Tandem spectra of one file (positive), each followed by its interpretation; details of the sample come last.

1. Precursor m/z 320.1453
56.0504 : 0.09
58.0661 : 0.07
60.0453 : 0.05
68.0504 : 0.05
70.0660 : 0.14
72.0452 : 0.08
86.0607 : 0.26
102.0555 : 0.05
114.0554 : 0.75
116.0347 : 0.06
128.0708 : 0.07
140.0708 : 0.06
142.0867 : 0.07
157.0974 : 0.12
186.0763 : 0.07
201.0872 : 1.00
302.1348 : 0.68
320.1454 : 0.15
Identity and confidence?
Ion C12H22N3O7+, likely [M+H]+ of C12H21N3O7; structure open. Class: Carboxylic acids and derivatives. Estimated probability 0.98. Collision energy 27.5.
Ranked candidates for C12H21N3O7 [M+H]+: NC(C(=O)O)C(O)CNC(CCN1CCC1C(=O)O)C(=O)O 0.18; something else 0.82
Peaks: 320.1454: C12H22N3O7+ precursor; 302.1348: C12H20N3O6+ (H2O lost); 201.0872: C8H13N2O4+ (C4H9NO3 lost); 186.0763: C8H12NO4+ (C4H10N2O3 lost); 157.0974: C7H13N2O2+ (C5H9NO5 lost); 142.0867: C7H12NO2+ (C5H10N2O5 lost); 140.0708: C7H10NO2+ (C5H12N2O5 lost); 128.0708: C6H10NO2+ (C6H12N2O5 lost); 116.0347: C4H6NO3+; 114.0554: C5H8NO2+; 102.0555: C4H8NO2+; 86.0607: C4H8NO+; 72.0452: C3H6NO+; 70.0660: C4H8N+; 68.0504: C4H6N+; 60.0453: C2H6NO+; 58.0661: C3H8N+; 56.0504: C3H6N+

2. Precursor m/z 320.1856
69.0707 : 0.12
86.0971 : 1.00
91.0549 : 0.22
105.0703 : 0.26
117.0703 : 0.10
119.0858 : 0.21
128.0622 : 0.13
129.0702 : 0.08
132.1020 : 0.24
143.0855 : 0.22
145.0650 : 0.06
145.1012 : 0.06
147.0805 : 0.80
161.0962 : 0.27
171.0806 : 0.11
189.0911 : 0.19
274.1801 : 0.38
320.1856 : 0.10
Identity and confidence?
The ion is C18H26NO4+. Class: Carboxylic acids and derivatives. Estimated probability 1.00. Collision energy 27.5.
Peaks: 320.1856: C18H26NO4+ precursor; 274.1801: C17H24NO2+ (CH2O2 lost); 189.0911: C12H13O2+ (C6H13NO2 lost); 171.0806: C12H11O+ (C6H15NO3 lost); 161.0962: C11H13O+ (C7H13NO3 lost); 147.0805: C10H11O+ (C8H15NO3 lost); 145.1012: C11H13+ (C7H13NO4 lost); 145.0650: C10H9O+ (C8H17NO3 lost); 143.0855: C11H11+ (C7H15NO4 lost); 132.1020: C6H14NO2+ (C12H12O2 lost); 129.0702: C10H9+ (C8H17NO4 lost); 128.0622: C10H8+•; 119.0858: C9H11+; 117.0703: C9H9+; 105.0703: C8H9+; 91.0549: C7H7+; 86.0971: C5H12N+; 69.0707: C5H9+

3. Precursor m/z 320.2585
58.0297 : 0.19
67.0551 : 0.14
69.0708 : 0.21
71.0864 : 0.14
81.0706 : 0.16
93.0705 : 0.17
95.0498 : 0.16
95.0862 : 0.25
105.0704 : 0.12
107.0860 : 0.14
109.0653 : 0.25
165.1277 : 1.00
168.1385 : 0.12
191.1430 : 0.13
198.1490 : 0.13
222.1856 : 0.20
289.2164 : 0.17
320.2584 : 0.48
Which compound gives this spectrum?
The ion is C20H34NO2+. Estimated probability 1.00. Collision energy 27.5.
Peaks: 320.2584: C20H34NO2+ precursor; 289.2164: C19H29O2+ (CH5N lost); 222.1856: C14H24NO+ (C6H10O lost); 198.1490: C11H20NO2+ (C9H14 lost); 191.1430: C13H19O+ (C7H15NO lost); 168.1385: C10H18NO+ (C10H16O lost); 165.1277: C11H17O+ (C9H17NO lost); 109.0653: C7H9O+; 107.0860: C8H11+; 105.0704: C8H9+; 95.0862: C7H11+; 95.0498: C6H7O+; 93.0705: C7H9+; 81.0706: C6H9+; 71.0864: C5H11+; 69.0708: C5H9+; 67.0551: C5H7+; 58.0297: C2H4NO+

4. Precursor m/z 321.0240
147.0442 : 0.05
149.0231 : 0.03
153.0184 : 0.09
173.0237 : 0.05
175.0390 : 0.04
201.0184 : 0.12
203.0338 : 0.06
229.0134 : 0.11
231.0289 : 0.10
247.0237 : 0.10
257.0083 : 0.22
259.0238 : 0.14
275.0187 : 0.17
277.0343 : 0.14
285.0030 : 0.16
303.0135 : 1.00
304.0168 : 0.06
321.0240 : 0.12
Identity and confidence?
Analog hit: Ellagic acid | O=c1oc2c(O)c(O)cc3c(=O)oc4c(O)c(O)cc1c4c23 | [M+H]+ | delta +18.0106 | +H2O. (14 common, 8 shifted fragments) Ion formula C14H9O9+. The scaffold is a hypothesis. Collision energy 27.5.
Peaks: 321.0240: C14H9O9+ precursor; 277.0343: C13H9O7+ (CO2 lost); 275.0187: C13H7O7+ (CH2O2 lost); 259.0238: C13H7O6+ (CH2O3 lost); 247.0237: C12H7O6+ (C2H2O3 lost); 231.0289: C12H7O5+ (C2H2O4 lost); 203.0338: C11H7O4+ (C3H2O5 lost); 175.0390: C10H7O3+ (C4H2O6 lost); 153.0184: C7H5O4+ (C7H4O5 lost)

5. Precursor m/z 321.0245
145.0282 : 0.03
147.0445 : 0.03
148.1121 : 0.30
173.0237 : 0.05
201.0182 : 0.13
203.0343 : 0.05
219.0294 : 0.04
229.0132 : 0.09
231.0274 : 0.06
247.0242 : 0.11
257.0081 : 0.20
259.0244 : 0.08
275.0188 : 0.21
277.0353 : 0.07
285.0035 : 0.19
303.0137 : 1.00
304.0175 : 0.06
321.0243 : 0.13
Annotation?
The ion is C14H9O9+. Estimated probability 1.00. Collision energy 27.5.
Peaks: 321.0243: C14H9O9+ precursor; 277.0353: C13H9O7+ (CO2 lost); 275.0188: C13H7O7+ (CH2O2 lost); 259.0244: C13H7O6+ (CH2O3 lost); 247.0242: C12H7O6+ (C2H2O3 lost); 203.0343: C11H7O4+ (C3H2O5 lost)

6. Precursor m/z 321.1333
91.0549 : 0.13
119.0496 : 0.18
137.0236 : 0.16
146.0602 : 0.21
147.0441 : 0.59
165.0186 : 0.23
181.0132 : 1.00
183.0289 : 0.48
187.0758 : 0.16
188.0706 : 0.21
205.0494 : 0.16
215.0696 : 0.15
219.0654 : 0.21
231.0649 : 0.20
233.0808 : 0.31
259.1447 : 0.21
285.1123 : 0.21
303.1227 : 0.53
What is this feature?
Ion C17H21O6+, likely [M+H]+ of C17H20O6; structure open. Estimated probability 0.72. Collision energy 27.5.
Peaks: 303.1227: C17H19O5+ (H2O lost); 285.1123: C17H17O4+ (2 H2O lost); 233.0808: C13H13O4+ (C4H8O2 lost); 231.0649: C13H11O4+ (C4H10O2 lost); 219.0654: C12H11O4+ (C5H10O2 lost); 215.0696: C13H11O3+ (C4H10O3 lost); 205.0494: C11H9O4+ (C6H12O2 lost); 187.0758: C12H11O2+ (C5H10O4 lost); 183.0289: C8H7O5+ (C9H14O lost); 181.0132: C8H5O5+ (C9H16O lost); 165.0186: C8H5O4+ (C9H16O2 lost); 147.0441: C9H7O2+ (C8H14O4 lost); 137.0236: C7H5O3+ (C10H16O3 lost); 119.0496: C8H7O+; 91.0549: C7H7+

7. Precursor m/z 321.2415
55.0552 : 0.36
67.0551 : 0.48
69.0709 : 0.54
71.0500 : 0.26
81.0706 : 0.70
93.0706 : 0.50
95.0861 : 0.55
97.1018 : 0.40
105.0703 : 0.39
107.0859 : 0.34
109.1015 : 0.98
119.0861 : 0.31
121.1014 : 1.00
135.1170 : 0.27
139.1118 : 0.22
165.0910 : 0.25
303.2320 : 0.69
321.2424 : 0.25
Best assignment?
The ion is C20H33O3+. Estimated probability 1.00. Collision energy 27.5.
Peaks: 321.2424: C20H33O3+ precursor; 303.2320: C20H31O2+ (H2O lost); 165.0910: C10H13O2+ (C10H20O lost); 139.1118: C9H15O+ (C11H18O2 lost); 135.1170: C10H15+ (C10H18O3 lost); 121.1014: C9H13+; 119.0861: C9H11+; 109.1015: C8H13+; 107.0859: C8H11+; 105.0703: C8H9+; 97.1018: C7H13+; 95.0861: C7H11+; 93.0706: C7H9+; 81.0706: C6H9+; 71.0500: C4H7O+; 69.0709: C5H9+; 67.0551: C5H7+; 55.0552: C4H7+

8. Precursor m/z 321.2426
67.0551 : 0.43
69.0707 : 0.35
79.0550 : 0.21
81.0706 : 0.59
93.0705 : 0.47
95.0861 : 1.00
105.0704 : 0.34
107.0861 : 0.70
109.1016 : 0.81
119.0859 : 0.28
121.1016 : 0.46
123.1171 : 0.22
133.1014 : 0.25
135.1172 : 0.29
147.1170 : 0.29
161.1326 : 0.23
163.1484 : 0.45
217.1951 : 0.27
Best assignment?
The ion is C20H33O3+. Estimated probability 1.00. Collision energy 27.5.
Peaks: 217.1951: C16H25+ (C4H8O3 lost); 163.1484: C12H19+ (C8H14O3 lost); 161.1326: C12H17+ (C8H16O3 lost); 147.1170: C11H15+ (C9H18O3 lost); 135.1172: C10H15+ (C10H18O3 lost); 133.1014: C10H13+ (C10H20O3 lost); 123.1171: C9H15+ (C11H18O3 lost); 121.1016: C9H13+; 119.0859: C9H11+; 109.1016: C8H13+; 107.0861: C8H11+; 105.0704: C8H9+; 95.0861: C7H11+; 93.0705: C7H9+; 81.0706: C6H9+; 79.0550: C6H7+; 69.0707: C5H9+; 67.0551: C5H7+

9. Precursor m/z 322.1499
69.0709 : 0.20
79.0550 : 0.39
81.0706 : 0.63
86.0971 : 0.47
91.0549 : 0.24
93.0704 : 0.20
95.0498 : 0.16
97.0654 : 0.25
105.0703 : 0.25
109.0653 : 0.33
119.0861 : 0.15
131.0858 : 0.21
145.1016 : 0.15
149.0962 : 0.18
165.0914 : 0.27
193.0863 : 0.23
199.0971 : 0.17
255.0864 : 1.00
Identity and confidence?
The ion is C13H24NO8+. Estimated probability 0.99. Collision energy 27.5.
Peaks: 255.0864: C12H15O6+ (CH9NO2 lost); 199.0971: C10H15O4+ (C3H9NO4 lost); 193.0863: C11H13O3+ (C2H11NO5 lost); 165.0914: C10H13O2+ (C3H11NO6 lost); 149.0962: C10H13O+ (C3H11NO7 lost); 145.1016: C11H13+ (C2H11NO8 lost); 131.0858: C10H11+ (C3H13NO8 lost); 119.0861: C9H11+; 109.0653: C7H9O+; 105.0703: C8H9+; 97.0654: C6H9O+; 95.0498: C6H7O+; 93.0704: C7H9+; 91.0549: C7H7+; 81.0706: C6H9+; 79.0550: C6H7+; 69.0709: C5H9+

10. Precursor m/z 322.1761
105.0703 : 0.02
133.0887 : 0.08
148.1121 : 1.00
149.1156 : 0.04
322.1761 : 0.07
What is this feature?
Ion C16H24N3O4+, likely [M+H]+ of C16H23N3O4; structure open. Class: Carboxylic acids and derivatives. Estimated probability 0.98. Collision energy 27.5.
Ranked candidates for C16H23N3O4 [M+H]+: CN(C)C(Cc1ccccc1)C(=O)NC(CCC(N)=O)C(=O)O (in silico) 0.23; something else 0.77
Peaks: 322.1761: C16H24N3O4+ precursor; 148.1121: C10H14N+ (C6H10N2O4 lost)

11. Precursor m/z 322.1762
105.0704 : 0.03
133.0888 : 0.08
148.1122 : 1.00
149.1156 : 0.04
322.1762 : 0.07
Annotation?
Ion C16H24N3O4+, likely [M+H]+ of C16H23N3O4; structure open. Class: Carboxylic acids and derivatives. Estimated probability 0.98. Collision energy 27.5.
Ranked candidates for C16H23N3O4 [M+H]+: CN(C)C(Cc1ccccc1)C(=O)NC(CCC(N)=O)C(=O)O (in silico) 0.23; something else 0.77
Peaks: 322.1762: C16H24N3O4+ precursor; 148.1122: C10H14N+ (C6H10N2O4 lost)

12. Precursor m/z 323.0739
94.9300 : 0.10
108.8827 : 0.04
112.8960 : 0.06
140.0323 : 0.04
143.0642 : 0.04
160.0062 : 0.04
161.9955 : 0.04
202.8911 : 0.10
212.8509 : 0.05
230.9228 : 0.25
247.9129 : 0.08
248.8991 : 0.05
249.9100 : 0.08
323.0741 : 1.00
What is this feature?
No annotation. Collision energy 27.5.

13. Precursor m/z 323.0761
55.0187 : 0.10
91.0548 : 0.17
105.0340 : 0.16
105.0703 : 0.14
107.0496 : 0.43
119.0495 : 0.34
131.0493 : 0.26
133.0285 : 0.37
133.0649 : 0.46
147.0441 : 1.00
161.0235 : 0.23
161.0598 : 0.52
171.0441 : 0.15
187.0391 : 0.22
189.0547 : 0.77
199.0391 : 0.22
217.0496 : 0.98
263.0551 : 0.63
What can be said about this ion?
Ion C15H15O8+, likely [M+H]+ of C15H14O8; structure open. Estimated probability 0.98. Collision energy 27.5.
Ranked candidates for C15H14O8 [M+H]+: O=C1CC(c2ccc(O)cc2)C2(O1)C(=O)OC1C(O)COC12O 0.38; O=C1OC(CO)(C(=O)C=Cc2ccccc2O)C(=O)OC1CO 0.03; something else 0.59
Peaks: 263.0551: C13H11O6+ (C2H4O2 lost); 217.0496: C12H9O4+ (C3H6O4 lost); 199.0391: C12H7O3+ (C3H8O5 lost); 189.0547: C11H9O3+ (C4H6O5 lost); 187.0391: C11H7O3+ (C4H8O5 lost); 171.0441: C11H7O2+ (C4H8O6 lost); 161.0598: C10H9O2+ (C5H6O6 lost); 161.0235: C9H5O3+ (C6H10O5 lost); 147.0441: C9H7O2+ (C6H8O6 lost); 133.0649: C9H9O+ (C6H6O7 lost); 133.0285: C8H5O2+ (C7H10O6 lost); 131.0493: C9H7O+ (C6H8O7 lost); 119.0495: C8H7O+; 107.0496: C7H7O+; 105.0703: C8H9+; 105.0340: C7H5O+; 91.0548: C7H7+; 55.0187: C3H3O+

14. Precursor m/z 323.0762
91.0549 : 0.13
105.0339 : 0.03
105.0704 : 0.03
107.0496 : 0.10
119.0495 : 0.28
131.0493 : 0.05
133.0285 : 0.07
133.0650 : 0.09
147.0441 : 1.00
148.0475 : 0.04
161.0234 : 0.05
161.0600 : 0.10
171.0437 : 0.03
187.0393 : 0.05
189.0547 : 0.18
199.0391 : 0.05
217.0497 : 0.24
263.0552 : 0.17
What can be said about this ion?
Ion C15H15O8+, likely [M+H]+ of C15H14O8; structure open. Estimated probability 0.98. Collision energy 27.5.
Ranked candidates for C15H14O8 [M+H]+: O=C1CC(c2ccc(O)cc2)C2(O1)C(=O)OC1C(O)COC12O 0.38; O=C1OC(CO)(C(=O)C=Cc2ccccc2O)C(=O)OC1CO 0.03; something else 0.59
Peaks: 263.0552: C13H11O6+ (C2H4O2 lost); 217.0497: C12H9O4+ (C3H6O4 lost); 199.0391: C12H7O3+ (C3H8O5 lost); 189.0547: C11H9O3+ (C4H6O5 lost); 187.0393: C11H7O3+ (C4H8O5 lost); 161.0600: C10H9O2+ (C5H6O6 lost); 161.0234: C9H5O3+ (C6H10O5 lost); 147.0441: C9H7O2+ (C6H8O6 lost); 133.0650: C9H9O+ (C6H6O7 lost); 133.0285: C8H5O2+ (C7H10O6 lost); 131.0493: C9H7O+ (C6H8O7 lost); 119.0495: C8H7O+; 107.0496: C7H7O+; 91.0549: C7H7+

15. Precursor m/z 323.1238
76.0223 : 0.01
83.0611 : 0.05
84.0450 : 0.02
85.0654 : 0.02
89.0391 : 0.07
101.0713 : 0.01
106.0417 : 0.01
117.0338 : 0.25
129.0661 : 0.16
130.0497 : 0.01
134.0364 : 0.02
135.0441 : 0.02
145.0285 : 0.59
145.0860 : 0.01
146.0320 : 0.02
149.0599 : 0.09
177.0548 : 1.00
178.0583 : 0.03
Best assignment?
Ion C15H19N2O6+, likely [M+H]+ of C15H18N2O6; structure open. Class: Carboxylic acids and derivatives. Estimated probability 0.98. Collision energy 27.5.
Peaks: 177.0548: C10H9O3+ (C5H10N2O3 lost); 149.0599: C9H9O2+ (C6H10N2O4 lost); 145.0285: C9H5O2+ (C6H14N2O4 lost); 129.0661: C5H9N2O2+ (C10H10O4 lost); 117.0338: C8H5O+; 89.0391: C7H5+; 83.0611: C4H7N2+

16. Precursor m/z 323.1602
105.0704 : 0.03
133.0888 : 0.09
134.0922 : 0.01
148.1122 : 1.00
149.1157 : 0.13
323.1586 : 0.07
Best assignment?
No annotation. Collision energy 27.5.

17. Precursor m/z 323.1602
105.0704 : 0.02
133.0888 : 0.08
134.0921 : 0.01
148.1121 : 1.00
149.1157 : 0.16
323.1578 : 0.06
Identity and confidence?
Unassigned. Collision energy 27.5.

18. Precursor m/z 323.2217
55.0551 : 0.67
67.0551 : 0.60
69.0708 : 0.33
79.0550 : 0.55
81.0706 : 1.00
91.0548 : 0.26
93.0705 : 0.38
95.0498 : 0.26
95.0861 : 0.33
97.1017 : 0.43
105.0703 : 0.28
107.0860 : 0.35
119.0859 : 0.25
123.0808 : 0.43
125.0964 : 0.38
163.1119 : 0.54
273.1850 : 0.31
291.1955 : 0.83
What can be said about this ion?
The ion is C19H31O4+. Estimated probability 1.00. Collision energy 27.5.
Peaks: 291.1955: C18H27O3+ (CH4O lost); 273.1850: C18H25O2+ (CH6O2 lost); 163.1119: C11H15O+ (C8H16O3 lost); 125.0964: C8H13O+ (C11H18O3 lost); 123.0808: C8H11O+; 119.0859: C9H11+; 107.0860: C8H11+; 105.0703: C8H9+; 97.1017: C7H13+; 95.0861: C7H11+; 95.0498: C6H7O+; 93.0705: C7H9+; 91.0548: C7H7+; 81.0706: C6H9+; 79.0550: C6H7+; 69.0708: C5H9+; 67.0551: C5H7+; 55.0551: C4H7+

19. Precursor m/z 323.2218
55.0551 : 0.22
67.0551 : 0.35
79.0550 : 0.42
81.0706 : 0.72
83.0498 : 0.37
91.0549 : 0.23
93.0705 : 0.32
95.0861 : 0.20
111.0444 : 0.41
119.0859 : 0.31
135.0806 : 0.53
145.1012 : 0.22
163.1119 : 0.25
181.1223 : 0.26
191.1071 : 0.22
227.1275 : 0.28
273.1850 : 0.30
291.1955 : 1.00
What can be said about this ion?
The ion is C19H31O4+. Estimated probability 1.00. Collision energy 27.5.
Peaks: 291.1955: C18H27O3+ (CH4O lost); 273.1850: C18H25O2+ (CH6O2 lost); 227.1275: C12H19O4+ (C7H12 lost); 191.1071: C12H15O2+ (C7H16O2 lost); 181.1223: C11H17O2+ (C8H14O2 lost); 163.1119: C11H15O+ (C8H16O3 lost); 145.1012: C11H13+ (C8H18O4 lost); 135.0806: C9H11O+ (C10H20O3 lost); 119.0859: C9H11+; 111.0444: C6H7O2+; 95.0861: C7H11+; 93.0705: C7H9+; 91.0549: C7H7+; 83.0498: C5H7O+; 81.0706: C6H9+; 79.0550: C6H7+; 67.0551: C5H7+; 55.0551: C4H7+

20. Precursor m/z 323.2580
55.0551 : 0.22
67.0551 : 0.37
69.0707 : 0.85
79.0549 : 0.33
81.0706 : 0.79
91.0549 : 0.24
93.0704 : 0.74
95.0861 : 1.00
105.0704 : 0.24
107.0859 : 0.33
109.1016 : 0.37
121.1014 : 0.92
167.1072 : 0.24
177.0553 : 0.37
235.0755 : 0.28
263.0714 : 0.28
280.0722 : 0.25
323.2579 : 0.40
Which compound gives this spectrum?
The ion is C20H35O3+. Estimated probability 1.00. Collision energy 27.5.
Peaks: 323.2579: C20H35O3+ precursor; 167.1072: C10H15O2+ (C10H20O lost); 121.1014: C9H13+; 109.1016: C8H13+; 107.0859: C8H11+; 105.0704: C8H9+; 95.0861: C7H11+; 93.0704: C7H9+; 91.0549: C7H7+; 81.0706: C6H9+; 79.0549: C6H7+; 69.0707: C5H9+; 67.0551: C5H7+; 55.0551: C4H7+

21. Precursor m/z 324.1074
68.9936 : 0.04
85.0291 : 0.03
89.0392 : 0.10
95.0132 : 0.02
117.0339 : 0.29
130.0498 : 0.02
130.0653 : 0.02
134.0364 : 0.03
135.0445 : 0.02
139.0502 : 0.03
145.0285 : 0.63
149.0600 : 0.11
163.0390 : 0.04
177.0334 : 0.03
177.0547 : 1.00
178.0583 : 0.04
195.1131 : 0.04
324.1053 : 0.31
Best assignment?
The ion is C15H18NO7+. Estimated probability 1.00. Collision energy 27.5.
Peaks: 324.1053: C15H18NO7+ precursor; 177.0547: C10H9O3+ (C5H9NO4 lost); 149.0600: C9H9O2+ (C6H9NO5 lost); 145.0285: C9H5O2+ (C6H13NO5 lost); 117.0339: C8H5O+; 89.0392: C7H5+

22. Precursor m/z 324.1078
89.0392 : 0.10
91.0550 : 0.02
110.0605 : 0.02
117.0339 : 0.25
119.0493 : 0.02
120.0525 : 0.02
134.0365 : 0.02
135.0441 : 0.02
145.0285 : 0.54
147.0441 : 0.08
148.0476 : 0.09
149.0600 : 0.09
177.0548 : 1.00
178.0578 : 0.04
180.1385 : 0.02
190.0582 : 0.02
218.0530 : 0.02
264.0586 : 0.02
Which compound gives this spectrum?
The ion is C15H18NO7+. Estimated probability 1.00. Collision energy 27.5.
Peaks: 177.0548: C10H9O3+ (C5H9NO4 lost); 149.0600: C9H9O2+ (C6H9NO5 lost); 147.0441: C9H7O2+ (C6H11NO5 lost); 145.0285: C9H5O2+ (C6H13NO5 lost); 117.0339: C8H5O+; 89.0392: C7H5+

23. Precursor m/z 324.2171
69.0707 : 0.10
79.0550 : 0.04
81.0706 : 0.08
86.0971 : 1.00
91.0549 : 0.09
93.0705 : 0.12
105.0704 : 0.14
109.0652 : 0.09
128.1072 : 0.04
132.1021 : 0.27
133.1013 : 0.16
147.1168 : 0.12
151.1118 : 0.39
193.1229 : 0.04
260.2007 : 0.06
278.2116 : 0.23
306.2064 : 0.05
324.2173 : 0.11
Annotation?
C18H29NO4, seen as [M+H]+. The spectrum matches JA-L-Ile, CCC=CCC1C(=O)CCC1CC(=O)NC(C(=O)O)C(C)CC (MSI level 2). Regioisomers cannot be ruled out by MS2. Compound class: Organic acids and derivatives / Carboxylic acids and derivatives. Collision energy 27.5.
Peaks: 324.2173: C18H30NO4+ precursor; 306.2064: C18H28NO3+ (H2O lost); 278.2116: C17H28NO2+ (CH2O2 lost); 260.2007: C17H26NO+ (CH2O2 + H2O lost); 193.1229: C12H17O2+ (C6H13NO2 lost); 151.1118: C10H15O+ (C8H15NO3 lost); 147.1168: C11H15+ (C7H15NO4 lost); 133.1013: C10H13+ (C8H17NO4 lost); 132.1021: C6H14NO2+ (C12H16O2 lost); 128.1072: C7H14NO+ (C11H16O3 lost); 109.0652: C7H9O+; 105.0704: C8H9+; 93.0705: C7H9+; 91.0549: C7H7+; 86.0971: C5H12N+; 81.0706: C6H9+; 79.0550: C6H7+; 69.0707: C5H9+

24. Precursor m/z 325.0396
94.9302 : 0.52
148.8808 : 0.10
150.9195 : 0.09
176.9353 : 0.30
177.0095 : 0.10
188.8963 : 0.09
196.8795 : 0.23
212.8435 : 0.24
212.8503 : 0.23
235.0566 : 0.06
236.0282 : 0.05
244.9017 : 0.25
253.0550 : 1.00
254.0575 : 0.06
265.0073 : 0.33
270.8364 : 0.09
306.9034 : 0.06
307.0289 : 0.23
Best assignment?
No annotation. Collision energy 27.5.

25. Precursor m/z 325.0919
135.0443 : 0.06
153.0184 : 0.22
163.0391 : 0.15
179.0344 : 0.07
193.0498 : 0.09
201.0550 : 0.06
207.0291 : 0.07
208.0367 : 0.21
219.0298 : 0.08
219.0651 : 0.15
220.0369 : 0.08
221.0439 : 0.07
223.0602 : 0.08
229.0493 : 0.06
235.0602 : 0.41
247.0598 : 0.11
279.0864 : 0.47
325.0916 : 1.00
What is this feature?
Ion C15H17O8+, likely [M+H]+ of C15H16O8; structure open. Estimated probability 0.97. Collision energy 27.5.
Peaks: 325.0916: C15H17O8+ precursor; 279.0864: C14H15O6+ (CH2O2 lost); 247.0598: C13H11O5+ (C2H6O3 lost); 235.0602: C12H11O5+ (C3H6O3 lost); 229.0493: C13H9O4+ (C2H8O4 lost); 223.0602: C11H11O5+ (C4H6O3 lost); 221.0439: C11H9O5+ (C4H8O3 lost); 220.0369: C11H8O5+•; 219.0651: C12H11O4+ (C3H6O4 lost); 219.0298: C11H7O5+ (C4H10O3 lost); 208.0367: C10H8O5+•; 207.0291: C10H7O5+ (C5H10O3 lost); 201.0550: C12H9O3+ (C3H8O5 lost); 193.0498: C10H9O4+ (C5H8O4 lost); 179.0344: C9H7O4+ (C6H10O4 lost); 163.0391: C9H7O3+ (C6H10O5 lost); 153.0184: C7H5O4+ (C8H12O4 lost); 135.0443: C8H7O2+ (C7H10O6 lost)

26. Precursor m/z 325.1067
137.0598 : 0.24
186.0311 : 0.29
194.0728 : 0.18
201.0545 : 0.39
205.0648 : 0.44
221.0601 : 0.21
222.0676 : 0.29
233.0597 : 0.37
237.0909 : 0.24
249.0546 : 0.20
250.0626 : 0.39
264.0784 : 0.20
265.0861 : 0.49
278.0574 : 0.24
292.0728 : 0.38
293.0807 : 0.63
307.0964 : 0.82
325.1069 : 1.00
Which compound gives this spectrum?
The ion is C19H17O5+. Estimated probability 1.00. Collision energy 27.5.
Peaks: 325.1069: C19H17O5+ precursor; 307.0964: C19H15O4+ (H2O lost); 293.0807: C18H13O4+ (CH4O lost); 292.0728: C18H12O4+•; 278.0574: C17H10O4+•; 265.0861: C17H13O3+ (C2H4O2 lost); 264.0784: C17H12O3+•; 250.0626: C16H10O3+•; 249.0546: C16H9O3+ (C3H8O2 lost); 237.0909: C16H13O2+ (C3H4O3 lost); 233.0597: C16H9O2+ (C3H8O3 lost); 222.0676: C15H10O2+•; 221.0601: C15H9O2+ (C4H8O3 lost); 205.0648: C15H9O+ (C4H8O4 lost); 201.0545: C12H9O3+ (C7H8O2 lost); 194.0728: C14H10O+•; 186.0311: C11H6O3+•; 137.0598: C8H9O2+ (C11H8O3 lost)

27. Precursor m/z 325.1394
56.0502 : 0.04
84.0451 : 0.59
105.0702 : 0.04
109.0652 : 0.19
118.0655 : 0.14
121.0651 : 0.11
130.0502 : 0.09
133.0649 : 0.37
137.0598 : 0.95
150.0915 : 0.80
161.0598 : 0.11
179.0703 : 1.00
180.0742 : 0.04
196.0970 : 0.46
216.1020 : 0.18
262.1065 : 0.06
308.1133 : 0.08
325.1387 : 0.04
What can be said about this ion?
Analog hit: Glutamyltyrosine | NC(CCC(O)=NC(Cc1ccc(O)cc1)C(=O)O)C(=O)O | [M+H]+ | delta +14.0157 | +CH2. 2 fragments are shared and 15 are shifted. That gives C15H20N2O6 ([M+H]+). Likely change: one more CH2 (methylated form or homolog). The scaffold is a hypothesis. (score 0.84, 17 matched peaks). Collision energy 27.5.
Peaks: 325.1387: C15H21N2O6+ precursor; 308.1133: C15H18NO6+ (NH3 lost); 216.1020: C13H14NO2+ (C2H7NO4 lost); 196.0970: C10H14NO3+ (C5H7NO3 lost); 179.0703: C10H11O3+ (C5H10N2O3 lost); 161.0598: C10H9O2+ (C5H12N2O4 lost); 150.0915: C9H12NO+ (C6H9NO5 lost); 137.0598: C8H9O2+ (C7H12N2O4 lost); 133.0649: C9H9O+ (C6H12N2O5 lost); 130.0502: C5H8NO3+ (C10H13NO3 lost); 121.0651: C8H9O+; 109.0652: C7H9O+; 105.0702: C8H9+; 84.0451: C4H6NO+

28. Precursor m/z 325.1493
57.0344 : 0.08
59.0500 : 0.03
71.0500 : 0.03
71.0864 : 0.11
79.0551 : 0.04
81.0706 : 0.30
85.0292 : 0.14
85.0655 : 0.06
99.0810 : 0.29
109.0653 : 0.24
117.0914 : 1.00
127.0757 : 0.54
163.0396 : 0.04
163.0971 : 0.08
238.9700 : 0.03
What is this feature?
Ion C13H25O9+, likely [M+H]+ of C13H24O9; structure open. Estimated probability 0.92. Collision energy 27.5.
Peaks: 163.0971: C7H15O4+ (C6H10O5 lost); 163.0396: C9H7O3+ (C4H18O6 lost); 127.0757: C7H11O2+ (C6H14O7 lost); 117.0914: C6H13O2+; 109.0653: C7H9O+; 99.0810: C6H11O+; 85.0655: C5H9O+; 85.0292: C4H5O2+; 81.0706: C6H9+; 79.0551: C6H7+; 71.0864: C5H11+; 57.0344: C3H5O+

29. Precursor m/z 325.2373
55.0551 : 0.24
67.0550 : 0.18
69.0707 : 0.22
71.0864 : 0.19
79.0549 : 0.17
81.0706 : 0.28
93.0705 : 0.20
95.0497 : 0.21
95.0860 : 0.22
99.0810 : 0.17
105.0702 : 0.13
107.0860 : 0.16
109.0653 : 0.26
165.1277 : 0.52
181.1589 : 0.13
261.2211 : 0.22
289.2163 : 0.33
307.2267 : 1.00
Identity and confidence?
Ion C19H33O4+, likely [M+H]+ of C19H32O4; structure open. Estimated probability 0.92. Collision energy 27.5.
Peaks: 307.2267: C19H31O3+ (H2O lost); 289.2163: C19H29O2+ (2 H2O lost); 261.2211: C18H29O+ (CH2O2 + H2O lost); 181.1589: C12H21O+ (C7H12O3 lost); 165.1277: C11H17O+ (C8H16O3 lost); 109.0653: C7H9O+; 107.0860: C8H11+; 105.0702: C8H9+; 99.0810: C6H11O+; 95.0860: C7H11+; 95.0497: C6H7O+; 93.0705: C7H9+; 81.0706: C6H9+; 79.0549: C6H7+; 71.0864: C5H11+; 69.0707: C5H9+; 67.0550: C5H7+; 55.0551: C4H7+

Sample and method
Study organism: Persicaria chinensis
Instrument: Q Exactive
Data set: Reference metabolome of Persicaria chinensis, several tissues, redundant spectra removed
